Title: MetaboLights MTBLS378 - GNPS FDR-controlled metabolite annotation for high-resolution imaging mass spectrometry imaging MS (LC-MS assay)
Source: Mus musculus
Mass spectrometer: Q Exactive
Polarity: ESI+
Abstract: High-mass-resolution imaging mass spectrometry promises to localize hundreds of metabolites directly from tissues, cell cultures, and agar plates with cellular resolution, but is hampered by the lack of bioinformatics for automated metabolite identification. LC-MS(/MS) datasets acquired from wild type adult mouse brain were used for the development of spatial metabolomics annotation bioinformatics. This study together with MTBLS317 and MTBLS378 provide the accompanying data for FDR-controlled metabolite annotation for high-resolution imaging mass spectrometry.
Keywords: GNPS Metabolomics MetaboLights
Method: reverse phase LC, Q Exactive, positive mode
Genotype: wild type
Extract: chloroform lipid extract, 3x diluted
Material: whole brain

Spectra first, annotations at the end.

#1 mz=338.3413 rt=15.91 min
57.0708:7[C4H9+] 69.0707:10[C5H9+] 71.0863:5[C5H11+] 81.0706:6[C6H9+] 83.0862:13[C6H11+] 85.1018:4[C6H13+] 95.0860:8[C7H11+] 97.1017:13[C7H13+] 100.0762:4[C5H10NO+] 109.1015:5[C8H13+] 111.1173:5[C8H15+] 114.0916:5[C6H12NO+] 121.1012:5[C9H13+] 135.1168:5[C10H15+] 149.1321:4[C11H17+] 303.3044:6 321.3156:14[C22H41O+ loss of NH3] 338.3417:100[C22H44NO+ (precursor)]
#2 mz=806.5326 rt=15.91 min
67.0551:5[C5H7+] 71.0005:8 71.0863:4[C5H11+] 81.0706:5[C6H9+] 86.0971:14[C5H12N+] 91.0548:5[C7H7+] 93.0704:4[C7H9+] 95.0861:6[C7H11+] 105.0703:4[C8H9+] 117.0702:5[C9H9+] 125.0001:6[C2H6O4P+] 131.0858:4[C10H11+] 184.0734:100 621.4861:5[C34H70O7P+] 665.5169:7[C43H69O5+]
#3 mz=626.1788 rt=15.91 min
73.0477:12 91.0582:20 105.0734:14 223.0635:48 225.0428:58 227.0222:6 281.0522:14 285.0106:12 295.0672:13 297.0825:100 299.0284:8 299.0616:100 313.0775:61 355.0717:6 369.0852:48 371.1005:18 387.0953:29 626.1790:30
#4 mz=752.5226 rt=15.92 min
71.0028:12 86.0971:12[C5H12N+] 125.0001:6[C2H6O4P+] 184.0734:100 752.5220:35[C42H75NO8P+ (precursor)]
#5 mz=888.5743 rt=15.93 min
67.0551:12 79.0550:11[C6H7+] 81.0706:10[C6H9+] 91.0548:10[C7H7+] 93.0704:13[C7H9+] 95.0861:10[C7H11+] 105.0704:6[C8H9+] 107.0860:9[C8H11+] 117.0703:4[C9H9+] 119.0856:7[C9H11+] 121.1015:6[C9H13+] 131.0853:5[C10H11+] 133.1013:5[C10H13+] 184.0733:14 385.2737:85 389.3050:100[C25H41O3+]
#6 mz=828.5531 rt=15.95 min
86.0970:14[C5H12N+] 125.0004:6[C2H6O4P+] 184.0735:100 185.0768:4 828.5413:28
#7 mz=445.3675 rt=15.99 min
57.0708:12[C4H9+] 69.0707:10[C5H9+] 71.0864:11[C5H11+] 81.0705:3[C6H9+] 83.0863:9[C6H11+] 85.1020:5[C6H13+] 137.0599:23[C8H9O2+] 139.0757:8[C8H11O2+] 151.0756:7[C9H11O2+] 189.1279:6[C13H17O+] 193.1233:3[C12H17O2+] 207.1382:3[C13H19O2+] 385.3472:8[C27H45O+ loss of C2H4O2] 399.3611:8 403.3553:11 417.3718:17 427.3565:11 445.3677:100[C29H49O3+ (precursor)]
#8 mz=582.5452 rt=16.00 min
250.2532:17[C17H32N+] 262.2530:81[C18H32N+] 280.2635:66[C18H34NO+] 546.5232:5 564.5349:100[C36H70NO3+ loss of H2O] 582.5446:16[C36H72NO4+ (precursor)]
#9 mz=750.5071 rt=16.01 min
86.0970:10[C5H12N+] 125.0000:5[C2H6O4P+] 184.0734:100 621.4879:14
#10 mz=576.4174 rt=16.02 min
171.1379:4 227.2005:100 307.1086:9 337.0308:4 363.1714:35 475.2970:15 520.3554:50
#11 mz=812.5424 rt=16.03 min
81.0706:4[C6H9+] 86.0970:15[C5H12N+] 95.0863:9[C7H11+] 125.0002:4[C2H6O4P+] 184.0735:100 623.5032:33[C34H72O7P+]
#12 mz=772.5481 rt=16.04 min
86.0971:14[C5H12N+] 124.9999:5 184.0734:100 772.5486:33[C40H80NNaO9P+ (precursor)]
#13 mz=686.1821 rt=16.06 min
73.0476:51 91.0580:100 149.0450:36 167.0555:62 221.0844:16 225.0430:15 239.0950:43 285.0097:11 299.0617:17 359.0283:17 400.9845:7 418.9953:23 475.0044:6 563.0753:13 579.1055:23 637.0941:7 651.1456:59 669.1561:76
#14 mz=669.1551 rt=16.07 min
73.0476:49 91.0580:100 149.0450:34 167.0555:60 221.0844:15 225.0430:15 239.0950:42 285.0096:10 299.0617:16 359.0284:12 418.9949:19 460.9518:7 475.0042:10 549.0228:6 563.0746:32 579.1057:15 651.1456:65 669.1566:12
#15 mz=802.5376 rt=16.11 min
86.0971:15[C5H12N+] 125.0001:7[C2H6O4P+] 184.0735:100 185.0771:12 339.2892:4
#16 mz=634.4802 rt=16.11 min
60.0816:5[C3H10N+] 86.0970:18[C5H12N+] 104.1075:73[C5H14NO+] 125.0001:6[C2H6O4P+] 184.0735:100 634.4812:85[C34H69NO7P+ (precursor)]
#17 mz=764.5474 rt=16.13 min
67.0551:16[C5H7+] 69.0707:13[C5H9+] 79.0552:4[C6H7+] 81.0706:24[C6H9+] 83.0861:16[C6H11+] 93.0708:8[C7H9+] 95.0861:23[C7H11+] 97.1020:10[C7H13+] 109.1018:12[C8H13+] 121.1017:11[C9H13+] 131.0858:7[C10H11+] 135.1174:9[C10H15+] 184.0734:28 311.2584:100[C19H35O3+] 339.2897:87[C21H39O3+] 623.5043:37[C34H72O7P+]
#18 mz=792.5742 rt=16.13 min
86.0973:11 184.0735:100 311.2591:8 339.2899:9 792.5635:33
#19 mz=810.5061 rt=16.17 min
67.0551:8[C5H7+] 81.0706:9[C6H9+] 86.0971:15[C5H12N+] 91.0551:4[C7H7+] 125.0003:9[C2H6O4P+] 184.0735:100 623.5060:24[C41H67O4+] 671.4938:10
#20 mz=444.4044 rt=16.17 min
57.0708:14[C4H9+] 71.0864:20[C5H11+] 121.1017:13[C9H13+] 139.1118:39[C9H15O+] 185.1171:22[C10H17O3+] 203.1279:100[C10H19O4+] 315.2532:57[C18H35O4+] 427.3785:76[C26H51O4+ loss of NH3]

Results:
1 (338.3413): Lipid FA 22:1 amide (C22H43NO, [M+H]+), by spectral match. The chain is known only by its carbons and double bonds.
2 (806.5326): The ion is C45H77NO9P+. Confidence 0.98.
3 (626.1788): No annotation.
4 (752.5226): Fragments are those of a phosphatidylcholine. Mass fits PC 34:5, C42H74NO8P, as [M+H]+. Only the total of carbons and double bonds is known.
5 (888.5743): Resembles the [M+NH4]+ spectrum of BMP 42:11 (m/z 858.5280); the precursor differs by +C2H6. Likely C50H79O10P, observed as [M+NH4]+. The link is tentative.
6 (828.5531): PC 40:9, C48H78NO8P, [M+H]+; phosphatidylcholine by its class-specific fragments.
7 (445.3675): The ion is C29H49O3+. Confidence 0.92.
Structure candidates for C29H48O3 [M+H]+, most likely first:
CC(=O)Oc1cc(C)c2c(c1)CCC(C)(CCCC(C)CCCC(C)CCCC(C)C)O2 0.12
Cc1c(C)c2c(c(C=O)c1O)CCC(C)(CCCC(C)CCCC(C)CCCC(C)C)O2 0.08
something else 0.80
8 (582.5452): Ion C36H72NO4+, likely [M+H]+ of C36H71NO4; structure open. Likely class: Sphingolipids. Confidence 0.99.
9 (750.5071): Level 3: PC 34:6 | C42H72NO8P | [M+H]+. Only the total of carbons and double bonds is known.
10 (576.4174): No confident match or formula.
11 (812.5424): The ion is C44H79NO10P+. Confidence 0.94.
12 (772.5481): The ion is C40H80NNaO9P+. This ion alone may not settle the call.
13 (686.1821): Unassigned.
14 (669.1551): No confident match or formula.
15 (802.5376): PC 38:8, C46H76NO8P, [M+H]+; phosphatidylcholine by its class-specific fragments.
16 (634.4802): Ion C34H69NO7P+, likely [M+H]+ of C34H68NO7P; structure open. Confidence 0.98.
17 (764.5474): The ion is C40H79NO10P+. Likely class: Glycerophospholipids.
18 (792.5742): No confident match or formula.
19 (810.5061): Level 4: C47H73NO8P+.
20 (444.4044): The ion is C26H54NO4+. Likely class: Fatty Acyls.
